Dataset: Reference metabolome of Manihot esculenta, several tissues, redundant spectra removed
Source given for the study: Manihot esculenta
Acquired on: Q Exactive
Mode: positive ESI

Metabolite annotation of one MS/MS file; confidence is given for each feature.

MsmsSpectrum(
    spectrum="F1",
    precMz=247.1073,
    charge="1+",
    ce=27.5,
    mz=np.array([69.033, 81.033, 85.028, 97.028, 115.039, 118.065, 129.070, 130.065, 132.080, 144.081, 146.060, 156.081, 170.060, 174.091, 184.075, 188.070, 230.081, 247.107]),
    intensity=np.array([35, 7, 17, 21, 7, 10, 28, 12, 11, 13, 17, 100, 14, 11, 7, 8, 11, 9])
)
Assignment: Main product ions: 156.081 C11H10N+, 69.033 C4H5O+. Likely formula C13H14N2O3 ([M+H]+, ion C13H15N2O3+).
Structure candidates for C13H14N2O3 [M+H]+, most likely first: 38% O=C(O)C1Cc2c([nH]c3ccccc23)C(CO)N1; 4% 3-(2-acetyl-1H-indol-3-yl)-2-aminopropanoic acid, CC(=O)c1[nH]c2ccccc2c1CC(N)C(=O)O; 3% 3-(3-acetylindol-3-yl)-2-aminopropanoic acid, CC(=O)C1(CC(N)C(=O)O)C=Nc2ccccc21; 55% other

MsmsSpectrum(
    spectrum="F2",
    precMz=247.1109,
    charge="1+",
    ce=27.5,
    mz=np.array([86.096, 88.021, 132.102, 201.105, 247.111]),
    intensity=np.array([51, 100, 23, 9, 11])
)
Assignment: Assigned ions: 132.102 C6H14NO2+, 88.021 C3H6NS+, 86.096 C5H12N+. Likely formula C10H18N2O3S ([M+H]+, ion C10H19N2O3S+). Likely class: Carboxylic acids and derivatives.
Structure candidates for C10H18N2O3S [M+H]+, most likely first: 14% 3-methyl-2-(1,3-thiazolidine-4-carbonylamino)pentanoic acid, CCC(C)C(NC(=O)C1CSCN1)C(=O)O; 5% 4-methyl-2-(1,3-thiazolidine-4-carbonylamino)pentanoic acid, CC(C)CC(NC(=O)C1CSCN1)C(=O)O; 81% other

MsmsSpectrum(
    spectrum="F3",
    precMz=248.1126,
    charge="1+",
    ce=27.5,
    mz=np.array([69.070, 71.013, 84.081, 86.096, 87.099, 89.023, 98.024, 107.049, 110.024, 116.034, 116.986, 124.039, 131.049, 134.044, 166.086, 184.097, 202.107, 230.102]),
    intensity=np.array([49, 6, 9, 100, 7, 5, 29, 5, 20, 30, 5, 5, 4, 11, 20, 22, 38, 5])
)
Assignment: Fragments: 202.107 C9H16NO4+, 86.096 C5H12N+, 69.070 C5H9+. Likely formula C10H17NO6 ([M+H]+, ion C10H18NO6+). Likely class: Carboxylic acids and derivatives.
Structure candidates for C10H17NO6 [M+H]+, most likely first: 16% CCC(C)C(NC(=O)C(O)CC(=O)O)C(=O)O (in silico); 5% CCC(C)C(NC(=O)CC(O)C(=O)O)C(=O)O; 79% other

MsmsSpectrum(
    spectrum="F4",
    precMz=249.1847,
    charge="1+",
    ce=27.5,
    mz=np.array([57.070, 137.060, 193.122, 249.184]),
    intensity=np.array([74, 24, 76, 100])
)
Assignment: Assigned ions: 193.122 C12H17O2+, 137.060 C8H9O2+, 57.070 C4H9+. The ion is C16H25O2+.

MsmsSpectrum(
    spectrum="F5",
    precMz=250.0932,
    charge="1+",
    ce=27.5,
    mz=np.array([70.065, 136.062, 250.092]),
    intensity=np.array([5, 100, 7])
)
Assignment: Main product ions: 136.062 C5H6N5+, 70.065 C4H8N+. C10H12N5O3+ fits the precursor and fragments; [M+H]+ of C10H11N5O3. Structure not assigned.

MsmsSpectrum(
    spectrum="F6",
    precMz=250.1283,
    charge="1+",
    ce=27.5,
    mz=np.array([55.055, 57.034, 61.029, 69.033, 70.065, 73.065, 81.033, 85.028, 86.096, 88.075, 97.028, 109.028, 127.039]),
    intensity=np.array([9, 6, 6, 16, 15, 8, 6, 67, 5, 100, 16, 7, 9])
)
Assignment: Fragments: 88.075 C4H10NO+, 85.028 C4H5O2+, 69.033 C4H5O+. Likely formula C10H19NO6 ([M+H]+, ion C10H20NO6+).
Structure candidates for C10H19NO6 [M+H]+, most likely first: 9% 2-(hydroxymethyl)-6-morpholin-4-yloxane-3,4,5-triol, OCC1OC(N2CCOCC2)C(O)C(O)C1O; 3% N-[3,4,5-trihydroxy-6-(hydroxymethyl)oxan-2-yl]butanamide, CCCC(=O)NC1OC(CO)C(O)C(O)C1O; 88% other

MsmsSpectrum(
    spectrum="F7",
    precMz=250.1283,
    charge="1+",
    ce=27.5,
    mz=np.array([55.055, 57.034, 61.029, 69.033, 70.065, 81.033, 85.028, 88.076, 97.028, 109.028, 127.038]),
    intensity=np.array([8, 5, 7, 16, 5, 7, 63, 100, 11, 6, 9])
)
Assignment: Main product ions: 88.076 C4H10NO+, 85.028 C4H5O2+, 69.033 C4H5O+. Likely formula C10H19NO6 ([M+H]+, ion C10H20NO6+).
Structure candidates for C10H19NO6 [M+H]+, most likely first: 9% 2-(hydroxymethyl)-6-morpholin-4-yloxane-3,4,5-triol, OCC1OC(N2CCOCC2)C(O)C(O)C1O; 3% N-[3,4,5-trihydroxy-6-(hydroxymethyl)oxan-2-yl]butanamide, CCCC(=O)NC1OC(CO)C(O)C(O)C1O; 88% other

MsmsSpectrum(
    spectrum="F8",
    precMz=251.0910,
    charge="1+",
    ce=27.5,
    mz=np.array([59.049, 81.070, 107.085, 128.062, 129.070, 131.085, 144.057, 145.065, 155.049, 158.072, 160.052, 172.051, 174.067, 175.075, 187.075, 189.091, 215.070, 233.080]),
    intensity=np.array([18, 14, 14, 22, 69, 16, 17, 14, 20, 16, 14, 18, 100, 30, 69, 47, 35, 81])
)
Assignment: Likely formula C13H14O5 ([M+H]+, ion C13H15O5+).

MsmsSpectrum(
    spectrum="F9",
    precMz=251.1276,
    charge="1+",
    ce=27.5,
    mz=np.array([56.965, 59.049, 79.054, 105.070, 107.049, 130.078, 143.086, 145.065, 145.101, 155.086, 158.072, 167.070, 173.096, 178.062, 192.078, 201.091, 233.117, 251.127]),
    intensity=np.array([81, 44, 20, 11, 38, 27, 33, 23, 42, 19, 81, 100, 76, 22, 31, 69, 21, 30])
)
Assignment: Fragment formulas: 201.091 C13H13O2+, 173.096 C12H13O+, 167.070 C9H11O3+, 145.101 C11H13+, 107.049 C7H7O+, 59.049 C3H7O+. The ion is C14H19O4+.

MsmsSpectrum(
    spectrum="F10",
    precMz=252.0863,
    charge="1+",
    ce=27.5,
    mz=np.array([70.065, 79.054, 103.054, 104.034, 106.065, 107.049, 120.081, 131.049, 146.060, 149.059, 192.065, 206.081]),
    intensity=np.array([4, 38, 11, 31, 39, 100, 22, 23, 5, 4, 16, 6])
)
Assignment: Peaks explained: 107.049 C7H7O+, 106.065 C7H8N+, 79.054 C6H7+. Likely formula C12H13NO5 ([M+H]+, ion C12H14NO5+). Likely class: Phenylpropanoic acids.
Structure candidates for C12H13NO5 [M+H]+, most likely first: 22% O=C(O)CC(=O)NC(CC(=O)O)c1ccccc1 (in silico); 78% other

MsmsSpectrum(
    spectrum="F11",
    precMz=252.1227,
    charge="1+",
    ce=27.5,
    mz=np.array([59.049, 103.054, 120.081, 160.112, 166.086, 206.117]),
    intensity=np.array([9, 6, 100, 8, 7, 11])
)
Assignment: Fragments: 206.117 C12H16NO2+, 120.081 C8H10N+, 59.049 C3H7O+. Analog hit: N-lactoyl-phenylalanine | CC(O)C(=O)NC(Cc1ccccc1)C(=O)O | [M+H]+ | delta +14.0157 | +CH2. Formula C13H17NO4, [M+H]+. Probably one more CH2 (methylated form or homolog); the site is not known. The link is tentative.

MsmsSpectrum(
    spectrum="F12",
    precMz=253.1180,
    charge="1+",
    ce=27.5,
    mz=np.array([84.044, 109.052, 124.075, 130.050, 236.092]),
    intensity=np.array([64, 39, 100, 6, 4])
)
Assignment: Fragments: 124.075 C7H10NO+, 84.044 C4H6NO+. The ion is C12H17N2O4+. Likely class: Carboxylic acids and derivatives.

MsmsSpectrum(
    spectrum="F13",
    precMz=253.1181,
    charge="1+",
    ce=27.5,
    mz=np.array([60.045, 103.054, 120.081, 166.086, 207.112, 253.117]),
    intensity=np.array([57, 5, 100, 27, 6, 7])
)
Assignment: The precursor loses C3H5NO2 (a serine residue) to 166.086. Characteristic ions: 120.081 phenylalanine immonium. Formula C12H16N2O4, ion [M+H]+. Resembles Ser-phe (NC(CO)C(=O)NC(Cc1ccccc1)C(=O)O) but not peak for peak; possibly an isomer. Class: Organic acids and derivatives > Carboxylic acids and derivatives.

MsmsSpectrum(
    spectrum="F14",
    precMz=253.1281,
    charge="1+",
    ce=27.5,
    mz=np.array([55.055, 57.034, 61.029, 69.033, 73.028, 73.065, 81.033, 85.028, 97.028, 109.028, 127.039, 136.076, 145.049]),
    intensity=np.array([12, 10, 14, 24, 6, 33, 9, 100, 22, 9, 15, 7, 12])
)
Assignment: Likely formula C10H20O7 ([M+H]+, ion C10H21O7+).

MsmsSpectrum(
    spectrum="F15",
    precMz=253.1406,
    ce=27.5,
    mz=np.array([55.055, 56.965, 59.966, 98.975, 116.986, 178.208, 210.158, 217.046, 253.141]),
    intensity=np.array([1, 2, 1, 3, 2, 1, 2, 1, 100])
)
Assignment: Unassigned.

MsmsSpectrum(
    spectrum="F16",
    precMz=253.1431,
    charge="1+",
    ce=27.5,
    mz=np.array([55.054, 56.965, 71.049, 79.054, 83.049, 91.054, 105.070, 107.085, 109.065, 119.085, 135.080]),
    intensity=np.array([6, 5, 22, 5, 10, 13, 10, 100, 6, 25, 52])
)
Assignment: Fragment formulas: 135.080 C9H11O+, 119.085 C9H11+, 107.085 C8H11+, 71.049 C4H7O+. Likely formula C14H20O4 ([M+H]+, ion C14H21O4+). Likely class: Benzene and substituted derivatives.
Structure candidates for C14H20O4 [M+H]+, most likely first: 40% Cc1ccc(C2OCC(CO)(CO)CO2)cc1C; 60% other

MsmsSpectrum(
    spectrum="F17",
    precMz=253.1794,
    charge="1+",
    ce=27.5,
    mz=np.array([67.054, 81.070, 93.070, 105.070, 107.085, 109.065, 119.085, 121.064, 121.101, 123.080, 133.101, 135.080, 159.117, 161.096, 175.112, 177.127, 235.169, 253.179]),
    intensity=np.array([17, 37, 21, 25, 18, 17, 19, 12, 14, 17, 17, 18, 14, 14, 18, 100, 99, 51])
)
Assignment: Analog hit: Rupestonic acid | C=C(C(=O)O)C1CCC(C)C2CC(=O)C(C)=C2C1 | [M+H]+ | delta +4.0313 | +H4. Likely C15H24O3, observed as [M+H]+. Reads as four more hydrogens. The formula is firmer than the structure.

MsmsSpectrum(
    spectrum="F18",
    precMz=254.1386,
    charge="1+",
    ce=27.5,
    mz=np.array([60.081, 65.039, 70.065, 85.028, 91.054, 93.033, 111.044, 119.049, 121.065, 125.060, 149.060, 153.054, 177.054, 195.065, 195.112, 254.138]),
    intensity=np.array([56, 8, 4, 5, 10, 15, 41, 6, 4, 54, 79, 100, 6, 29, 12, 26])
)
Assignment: Peaks explained: 195.065 C10H11O4+, 153.054 C8H9O3+, 149.060 C9H9O2+, 125.060 C7H9O2+, 111.044 C6H7O2+, 60.081 C3H10N+. The ion is C13H20NO4+. Likely class: Carboxylic acids and derivatives.

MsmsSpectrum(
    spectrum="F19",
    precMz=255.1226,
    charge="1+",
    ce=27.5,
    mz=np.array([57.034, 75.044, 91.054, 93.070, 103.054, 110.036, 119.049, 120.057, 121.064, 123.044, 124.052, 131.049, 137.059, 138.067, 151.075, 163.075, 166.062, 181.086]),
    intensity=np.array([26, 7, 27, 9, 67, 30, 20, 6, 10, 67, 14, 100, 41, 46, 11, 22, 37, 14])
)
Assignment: Fragments: 131.049 C9H7O+, 103.054 C8H7+. Likely formula C13H18O5 ([M+H]+, ion C13H19O5+).

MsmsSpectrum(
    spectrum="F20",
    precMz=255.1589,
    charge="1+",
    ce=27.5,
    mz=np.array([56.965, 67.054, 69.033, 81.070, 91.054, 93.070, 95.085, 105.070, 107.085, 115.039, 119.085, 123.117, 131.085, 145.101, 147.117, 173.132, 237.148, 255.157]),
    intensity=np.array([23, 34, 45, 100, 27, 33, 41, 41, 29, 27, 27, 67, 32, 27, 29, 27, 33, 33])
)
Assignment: Peaks explained: 123.117 C9H15+, 105.070 C8H9+, 95.085 C7H11+, 81.070 C6H9+, 69.033 C4H5O+, 67.054 C5H7+. The ion is C14H23O4+.

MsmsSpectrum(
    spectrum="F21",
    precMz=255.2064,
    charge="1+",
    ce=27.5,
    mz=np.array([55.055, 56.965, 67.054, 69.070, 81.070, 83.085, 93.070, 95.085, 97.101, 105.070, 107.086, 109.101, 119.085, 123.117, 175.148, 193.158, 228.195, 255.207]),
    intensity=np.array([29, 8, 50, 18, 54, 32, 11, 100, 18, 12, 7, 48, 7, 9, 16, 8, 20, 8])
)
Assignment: Fragment formulas: 109.101 C8H13+, 95.085 C7H11+, 83.085 C6H11+, 81.070 C6H9+, 67.054 C5H7+, 55.055 C4H7+. The ion is C14H27N2O2+.

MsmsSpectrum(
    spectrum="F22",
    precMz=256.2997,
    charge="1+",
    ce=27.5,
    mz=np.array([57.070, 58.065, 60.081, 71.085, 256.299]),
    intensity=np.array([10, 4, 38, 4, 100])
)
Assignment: Main product ions: 60.081 C3H10N+, 57.070 C4H9+. Level 2: Trimethyltetradecylammonium | C17H38N | [M]+ | CCCCCCCCCCCCCC[N+](C)(C)C Chain isomers are possible. Compound class: Organic nitrogen compounds > Organonitrogen compounds.

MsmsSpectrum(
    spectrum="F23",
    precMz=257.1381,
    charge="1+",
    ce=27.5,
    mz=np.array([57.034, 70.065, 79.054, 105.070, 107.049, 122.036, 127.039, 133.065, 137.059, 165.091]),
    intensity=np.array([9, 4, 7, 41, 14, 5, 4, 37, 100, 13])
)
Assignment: Fragments: 137.059 C8H9O2+, 133.065 C9H9O+, 105.070 C8H9+. Likely formula C13H20O5 ([M+H]+, ion C13H21O5+).
Structure candidates for C13H20O5 [M+H]+, most likely first: 50% 2-[4-(3-Hydroxypropyl)-2-methoxyphenoxy]-1,3-propanediol, COc1cc(CCCO)ccc1OC(CO)CO; 50% other

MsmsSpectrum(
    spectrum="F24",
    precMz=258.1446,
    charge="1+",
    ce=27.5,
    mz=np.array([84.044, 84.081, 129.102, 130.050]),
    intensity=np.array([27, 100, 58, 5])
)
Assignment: Fragments: 130.050 C5H8NO3+, 129.102 C6H13N2O+, 84.081 C5H10N+, 84.044 C4H6NO+. The ion is C11H20N3O4+. Likely class: Carboxylic acids and derivatives.

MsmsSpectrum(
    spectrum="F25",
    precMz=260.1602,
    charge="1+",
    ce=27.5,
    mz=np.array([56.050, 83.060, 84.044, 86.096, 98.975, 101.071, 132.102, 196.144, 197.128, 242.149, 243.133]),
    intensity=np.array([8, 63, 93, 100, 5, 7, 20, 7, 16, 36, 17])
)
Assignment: Peaks explained: 242.149 C11H20N3O3+, 86.096 C5H12N+, 84.044 C4H6NO+, 83.060 C4H7N2+. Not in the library, but it fragments like gamma-Glutamylleucine (CC(C)CC(N=C(O)CCC(N)C(=O)O)C(=O)O) offset by -0.9840 = +HN -O. Likely C11H21N3O4, observed as [M+H]+. The formula is firmer than the structure.

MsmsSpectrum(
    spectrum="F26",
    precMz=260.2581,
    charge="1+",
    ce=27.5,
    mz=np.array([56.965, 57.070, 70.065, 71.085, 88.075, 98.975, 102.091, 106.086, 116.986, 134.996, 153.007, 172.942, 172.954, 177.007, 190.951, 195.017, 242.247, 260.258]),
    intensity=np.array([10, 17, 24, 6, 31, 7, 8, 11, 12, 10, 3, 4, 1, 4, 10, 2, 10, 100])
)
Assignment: Assigned ions: 242.247 C15H32NO+, 71.085 C5H11+, 57.070 C4H9+. The ion is C15H34NO2+. Likely class: Fatty Acyls.

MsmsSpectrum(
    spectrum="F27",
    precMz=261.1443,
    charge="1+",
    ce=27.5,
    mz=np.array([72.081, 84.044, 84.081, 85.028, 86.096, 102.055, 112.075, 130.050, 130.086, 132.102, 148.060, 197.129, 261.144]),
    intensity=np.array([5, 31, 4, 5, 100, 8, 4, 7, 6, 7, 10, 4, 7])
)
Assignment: Marker ions: 86.096 leucine/isoleucine immonium. Formula C11H20N2O5, ion [M+H]+. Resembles Leu-Glu (CC(C)CC(N)C(=O)NC(CCC(=O)O)C(=O)O) but not peak for peak; possibly an isomer. (Carboxylic acids and derivatives)

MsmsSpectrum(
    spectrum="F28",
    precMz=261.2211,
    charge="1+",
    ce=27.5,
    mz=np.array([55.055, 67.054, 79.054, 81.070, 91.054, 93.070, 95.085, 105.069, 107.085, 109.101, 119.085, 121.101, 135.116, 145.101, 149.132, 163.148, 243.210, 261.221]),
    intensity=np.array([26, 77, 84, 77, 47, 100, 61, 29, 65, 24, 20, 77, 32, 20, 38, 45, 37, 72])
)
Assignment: Assigned ions: 93.070 C7H9+, 79.054 C6H7+. The ion is C18H29O+.

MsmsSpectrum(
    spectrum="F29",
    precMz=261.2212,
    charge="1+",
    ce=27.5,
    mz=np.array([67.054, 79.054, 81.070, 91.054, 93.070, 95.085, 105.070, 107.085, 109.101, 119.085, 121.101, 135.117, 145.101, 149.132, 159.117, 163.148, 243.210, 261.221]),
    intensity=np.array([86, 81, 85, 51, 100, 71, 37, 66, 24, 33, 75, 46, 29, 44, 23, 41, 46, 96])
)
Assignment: Peaks explained: 121.101 C9H13+, 95.085 C7H11+, 93.070 C7H9+, 81.070 C6H9+, 79.054 C6H7+, 67.054 C5H7+. The ion is C18H29O+.
